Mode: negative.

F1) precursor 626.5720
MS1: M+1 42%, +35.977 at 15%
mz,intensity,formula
241.2173,6,C15H29O2-
253.2173,7,C16H29O2-
270.2441,5,C16H32NO2-
295.3006,11,C20H39O-
340.3213,8,C21H42NO2-
341.3058,30,C21H41O3-
366.3372,3,C23H44NO2-
384.3479,22,C23H46NO3-
396.3479,17,C24H46NO3-
626.5729,100,C38H76NO5- precursor
ID: Ion formula C38H76NO5-; adduct and structure open. Likely class: Sphingolipids. (p = 1.00). RT = 15.9 min Collision energy 30.

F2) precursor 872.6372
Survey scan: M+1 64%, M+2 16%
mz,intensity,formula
279.2329,5,C18H31O2-
295.2640,100,C19H35O2-
296.2675,6,
520.3411,4,C26H51NO7P-
798.6013,19,C45H85NO8P- loss of C3H6O2
799.6040,3,
ID: Lipid: PC 19:1_19:1 (C46H88NO8P, [M+CH3COO]-). RT = 15.9 min Collision energy 30.

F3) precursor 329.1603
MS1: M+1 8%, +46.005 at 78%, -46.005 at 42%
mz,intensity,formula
59.0138,100,C2H3O2-
87.0091,31,C3H3O3-
143.0715,25,C7H11O3-
171.8429,18,
188.1413,16,
189.8781,18,
199.8616,15,
311.1500,19,C16H23O6- loss of H2O
329.1598,80,C16H25O7- precursor
ID: Tentative composition C16H25O7-. (p = 0.63). RT = 16.0 min Collision energy 30.

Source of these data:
Sample origin: Caenorhabditis elegans
Acquired on: Thermo Orbitrap ID-X Tribrid
Study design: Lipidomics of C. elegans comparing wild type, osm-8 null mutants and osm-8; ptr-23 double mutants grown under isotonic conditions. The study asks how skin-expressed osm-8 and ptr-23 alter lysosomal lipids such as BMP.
Material: whole worms (day 1 adults)
Method: negative mode lipidomics, C18
Time: day 1 adult
Medium: NGM plates with OP50, 51 mM NaCl
Genotype: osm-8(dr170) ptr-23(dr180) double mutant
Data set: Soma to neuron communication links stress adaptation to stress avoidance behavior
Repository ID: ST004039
